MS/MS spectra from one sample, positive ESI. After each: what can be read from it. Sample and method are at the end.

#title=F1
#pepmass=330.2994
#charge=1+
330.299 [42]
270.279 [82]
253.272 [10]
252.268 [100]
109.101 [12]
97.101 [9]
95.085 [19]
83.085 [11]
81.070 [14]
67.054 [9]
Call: The ion is C19H40NO3+. (p = 1.00). tR 344 s.

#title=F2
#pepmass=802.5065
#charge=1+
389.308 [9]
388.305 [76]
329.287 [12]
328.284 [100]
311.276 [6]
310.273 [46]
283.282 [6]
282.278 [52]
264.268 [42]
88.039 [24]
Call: Not annotated. tR 345 s.

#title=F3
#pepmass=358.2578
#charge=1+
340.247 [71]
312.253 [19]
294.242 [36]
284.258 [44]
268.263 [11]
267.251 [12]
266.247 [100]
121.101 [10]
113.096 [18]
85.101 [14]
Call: Likely formula C19H35NO5 ([M+H]+, ion C19H36NO5+). (p = 0.99). tR 345 s.

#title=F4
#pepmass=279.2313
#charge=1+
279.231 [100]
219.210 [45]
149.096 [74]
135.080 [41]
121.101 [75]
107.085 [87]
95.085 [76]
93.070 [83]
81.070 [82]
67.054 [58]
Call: The ion is C18H31O2+. Class: Fatty Acyls. (p = 1.00). tR 346 s.

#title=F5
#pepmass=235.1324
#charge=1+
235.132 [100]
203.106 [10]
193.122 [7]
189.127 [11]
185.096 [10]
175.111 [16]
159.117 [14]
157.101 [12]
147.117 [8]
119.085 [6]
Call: The ion is C14H19O3+. (p = 1.00). tR 347 s.

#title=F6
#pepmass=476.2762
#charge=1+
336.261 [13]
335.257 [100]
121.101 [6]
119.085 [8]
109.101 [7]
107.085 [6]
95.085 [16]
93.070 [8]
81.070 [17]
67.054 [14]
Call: LPE 18:3, C23H42NO7P, [M+H]+; lysophosphatidylethanolamine by its class-specific fragments. The chain is known only by its carbons and double bonds. tR 349 s.

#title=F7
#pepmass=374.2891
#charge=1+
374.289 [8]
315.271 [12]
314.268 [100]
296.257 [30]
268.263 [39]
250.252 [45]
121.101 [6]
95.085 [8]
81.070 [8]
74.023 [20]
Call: Likely formula C20H39NO5 ([M+H]+, ion C20H40NO5+). (p = 0.96). tR 350 s.
Ranked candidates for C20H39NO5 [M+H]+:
- CCCCCCCCCCCCCC(CC(O)C(N)C(=O)O)OC(C)=O (in silico) (0.12)
- not listed (0.88)

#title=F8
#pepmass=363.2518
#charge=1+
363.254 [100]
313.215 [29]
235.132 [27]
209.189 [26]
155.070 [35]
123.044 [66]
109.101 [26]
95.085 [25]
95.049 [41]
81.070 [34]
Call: The ion is C22H35O4+. (p = 1.00). tR 351 s.

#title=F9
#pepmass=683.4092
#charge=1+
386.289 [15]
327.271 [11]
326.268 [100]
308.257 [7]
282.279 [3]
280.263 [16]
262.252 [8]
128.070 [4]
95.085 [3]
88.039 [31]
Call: Unknown. tR 352 s.

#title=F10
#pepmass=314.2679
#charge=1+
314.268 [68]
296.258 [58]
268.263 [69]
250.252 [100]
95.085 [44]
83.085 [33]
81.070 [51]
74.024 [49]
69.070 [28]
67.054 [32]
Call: The ion is C18H36NO3+. (p = 1.00). tR 352 s.

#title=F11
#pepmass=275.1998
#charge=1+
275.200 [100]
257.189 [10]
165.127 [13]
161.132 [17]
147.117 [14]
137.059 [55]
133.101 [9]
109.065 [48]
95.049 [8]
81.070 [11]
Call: The ion is C18H27O2+. Possibly formed in the source. (p = 1.00). tR 353 s.

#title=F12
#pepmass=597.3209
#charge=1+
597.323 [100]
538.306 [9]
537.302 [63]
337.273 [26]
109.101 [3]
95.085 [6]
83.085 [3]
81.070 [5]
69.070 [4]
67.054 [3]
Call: Likely formula C29H50O11 ([M+Na]+, ion C29H50NaO11+). (p = 0.95). tR 354 s.

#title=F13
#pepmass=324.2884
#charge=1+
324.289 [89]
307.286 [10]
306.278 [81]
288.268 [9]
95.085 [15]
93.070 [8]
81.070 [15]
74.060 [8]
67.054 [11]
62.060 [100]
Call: NAE 18:2, C20H37NO2, [M+H]+; N-acylethanolamine by its class-specific fragments. tR 355 s.

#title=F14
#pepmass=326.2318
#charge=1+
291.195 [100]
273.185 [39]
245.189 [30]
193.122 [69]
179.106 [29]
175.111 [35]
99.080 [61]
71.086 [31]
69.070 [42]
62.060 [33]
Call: The ion is C18H32NO4+. (p = 1.00). tR 357 s.

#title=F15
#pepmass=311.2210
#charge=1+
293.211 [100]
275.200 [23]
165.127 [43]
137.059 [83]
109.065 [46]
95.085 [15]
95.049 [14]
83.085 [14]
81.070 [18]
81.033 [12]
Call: The ion is C18H31O4+. (p = 1.00). tR 360 s.

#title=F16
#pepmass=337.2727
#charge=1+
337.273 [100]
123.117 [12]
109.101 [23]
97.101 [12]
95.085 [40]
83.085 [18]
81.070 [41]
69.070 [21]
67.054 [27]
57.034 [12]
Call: The ion is C21H37O3+. (p = 1.00). tR 361 s.

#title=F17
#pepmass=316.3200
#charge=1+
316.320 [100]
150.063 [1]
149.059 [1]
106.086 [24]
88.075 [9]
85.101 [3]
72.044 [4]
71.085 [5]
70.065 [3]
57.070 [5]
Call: The ion is C19H42NO2+. (p = 1.00). tR 361 s.

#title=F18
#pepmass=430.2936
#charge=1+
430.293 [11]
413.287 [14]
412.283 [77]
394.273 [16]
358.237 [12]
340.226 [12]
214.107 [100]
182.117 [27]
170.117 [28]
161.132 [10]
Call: Level 2: C26H39NO4 | [M+H]+ | CCC(C)c1c(O)c(C(=O)C2C3C(C)CC(C)CC3C=CC2C2(C)OC2C)c(O)n1C. tR 362 s.

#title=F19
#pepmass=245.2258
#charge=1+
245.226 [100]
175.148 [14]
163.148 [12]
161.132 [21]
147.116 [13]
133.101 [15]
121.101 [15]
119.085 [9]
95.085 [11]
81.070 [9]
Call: The ion is C18H29+. (p = 1.00). tR 363 s.

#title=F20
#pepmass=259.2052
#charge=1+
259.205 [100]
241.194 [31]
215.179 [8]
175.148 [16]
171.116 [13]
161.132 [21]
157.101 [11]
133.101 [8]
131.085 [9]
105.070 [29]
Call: The ion is C18H27O+. (p = 1.00). tR 364 s.

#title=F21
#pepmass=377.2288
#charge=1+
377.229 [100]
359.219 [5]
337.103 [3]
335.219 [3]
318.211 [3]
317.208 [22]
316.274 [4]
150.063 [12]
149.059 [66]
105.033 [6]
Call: Likely formula C20H34O5 ([M+Na]+, ion C20H34NaO5+). (p = 0.93). tR 365 s.

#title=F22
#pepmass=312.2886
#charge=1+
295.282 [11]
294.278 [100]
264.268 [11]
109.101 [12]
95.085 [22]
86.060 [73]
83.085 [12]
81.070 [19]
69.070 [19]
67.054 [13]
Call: The ion is C19H38NO2+. (p = 1.00). tR 365 s.

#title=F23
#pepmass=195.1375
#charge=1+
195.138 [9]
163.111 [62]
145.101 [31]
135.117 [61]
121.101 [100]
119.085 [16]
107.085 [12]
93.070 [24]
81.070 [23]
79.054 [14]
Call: The ion is C12H19O2+. (p = 1.00). tR 365 s.

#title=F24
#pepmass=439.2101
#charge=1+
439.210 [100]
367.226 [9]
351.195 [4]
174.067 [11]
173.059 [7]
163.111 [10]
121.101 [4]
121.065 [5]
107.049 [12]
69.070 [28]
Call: Likely formula C26H30O6 ([M+H]+, ion C26H31O6+). (p = 0.92). tR 365 s.
Ranked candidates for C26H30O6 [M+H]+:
- CCC(C)C=CC=CC=CC(=O)C=C(O)C1=C2CC3=C(COC(C)C3)C(=O)C2(C)OC1=O (in silico) (0.10)
- not listed (0.90)

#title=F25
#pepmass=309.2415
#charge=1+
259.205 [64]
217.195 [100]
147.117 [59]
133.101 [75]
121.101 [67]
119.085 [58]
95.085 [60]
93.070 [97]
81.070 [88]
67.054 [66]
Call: The ion is C19H33O3+. (p = 1.00). tR 365 s.

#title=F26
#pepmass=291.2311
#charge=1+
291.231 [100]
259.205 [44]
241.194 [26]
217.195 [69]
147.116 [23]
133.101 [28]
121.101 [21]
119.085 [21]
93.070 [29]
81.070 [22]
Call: The ion is C19H31O2+. (p = 1.00). tR 365 s.

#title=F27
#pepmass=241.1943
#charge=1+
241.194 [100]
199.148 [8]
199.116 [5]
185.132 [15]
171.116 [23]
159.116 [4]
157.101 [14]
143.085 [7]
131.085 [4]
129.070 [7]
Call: The ion is C18H25+. (p = 1.00). tR 365 s.

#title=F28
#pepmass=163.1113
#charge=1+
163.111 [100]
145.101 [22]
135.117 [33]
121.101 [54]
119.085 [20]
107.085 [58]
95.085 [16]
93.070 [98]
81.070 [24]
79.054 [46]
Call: The ion is C11H15O+. (p = 1.00) Possibly an in-source product of F23. tR 366 s.

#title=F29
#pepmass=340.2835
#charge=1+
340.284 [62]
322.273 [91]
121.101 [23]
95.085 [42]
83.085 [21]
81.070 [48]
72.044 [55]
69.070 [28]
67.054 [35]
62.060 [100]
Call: Likely formula C20H37NO3 ([M+H]+, ion C20H38NO3+). (p = 0.92). tR 367 s.

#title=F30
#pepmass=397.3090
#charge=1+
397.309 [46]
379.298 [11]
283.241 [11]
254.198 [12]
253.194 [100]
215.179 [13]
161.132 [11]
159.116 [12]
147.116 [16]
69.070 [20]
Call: The ion is C27H41O2+. (p = 1.00). tR 367 s.

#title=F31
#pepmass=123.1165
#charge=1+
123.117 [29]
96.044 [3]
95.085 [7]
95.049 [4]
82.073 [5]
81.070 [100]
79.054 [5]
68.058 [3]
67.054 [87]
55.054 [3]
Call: The ion is C9H15+. Possibly formed in the source. (p = 1.00). tR 367 s.

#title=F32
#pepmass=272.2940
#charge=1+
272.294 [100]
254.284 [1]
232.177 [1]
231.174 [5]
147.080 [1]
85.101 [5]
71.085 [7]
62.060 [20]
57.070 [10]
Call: Likely formula C17H37NO ([M+H]+, ion C17H38NO+). (p = 0.98). tR 368 s.
Ranked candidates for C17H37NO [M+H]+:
- CCCCCCCCCCCCCC(C)NCCO (in silico) (0.12)
- 2-pentadecoxyethanamine, CCCCCCCCCCCCCCCOCCN (0.10)
- not listed (0.78)

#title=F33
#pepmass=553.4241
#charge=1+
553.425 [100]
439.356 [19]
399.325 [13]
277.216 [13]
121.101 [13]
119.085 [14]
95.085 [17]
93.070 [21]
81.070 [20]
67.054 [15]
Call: The ion is C36H57O4+. (p = 0.98). tR 368 s.

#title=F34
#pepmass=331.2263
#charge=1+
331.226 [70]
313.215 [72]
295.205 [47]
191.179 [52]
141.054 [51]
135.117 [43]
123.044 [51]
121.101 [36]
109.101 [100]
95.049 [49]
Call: The ion is C21H31O3+. (p = 1.00). tR 368 s.

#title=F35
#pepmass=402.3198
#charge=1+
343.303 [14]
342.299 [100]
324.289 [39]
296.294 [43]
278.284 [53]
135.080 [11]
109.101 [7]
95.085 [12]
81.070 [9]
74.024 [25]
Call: Likely formula C22H43NO5 ([M+H]+, ion C22H44NO5+). (p = 0.98). tR 368 s.

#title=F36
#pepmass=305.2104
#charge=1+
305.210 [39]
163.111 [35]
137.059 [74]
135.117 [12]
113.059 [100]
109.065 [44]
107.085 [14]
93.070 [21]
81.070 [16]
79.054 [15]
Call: The ion is C19H29O3+. (p = 1.00). tR 368 s.

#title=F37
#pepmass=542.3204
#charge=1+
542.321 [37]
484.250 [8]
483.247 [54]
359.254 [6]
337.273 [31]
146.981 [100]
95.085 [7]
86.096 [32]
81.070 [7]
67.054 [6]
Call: Likely formula C26H50NO7P ([M+Na]+, ion C26H50NNaO7P+). Class: Glycerophospholipids. (p = 0.97). tR 369 s.

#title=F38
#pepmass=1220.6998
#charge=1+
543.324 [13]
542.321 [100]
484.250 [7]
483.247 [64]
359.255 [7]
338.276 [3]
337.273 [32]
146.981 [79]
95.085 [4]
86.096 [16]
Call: No annotation. tR 370 s.

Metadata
Sample origin: Alternaria
MS platform: Q Exactive
Study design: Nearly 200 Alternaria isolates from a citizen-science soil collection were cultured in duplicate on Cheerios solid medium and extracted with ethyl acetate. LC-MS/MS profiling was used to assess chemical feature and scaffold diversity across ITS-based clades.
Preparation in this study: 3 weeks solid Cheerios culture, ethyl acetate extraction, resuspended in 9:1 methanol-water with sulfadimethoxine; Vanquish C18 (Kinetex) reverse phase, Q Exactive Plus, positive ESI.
Material: fungal culture extract
Extract: ethyl acetate
Method: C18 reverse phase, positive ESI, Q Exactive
Time: 3 weeks
Title: Chemical and Genetic Fungal Diversity
MassIVE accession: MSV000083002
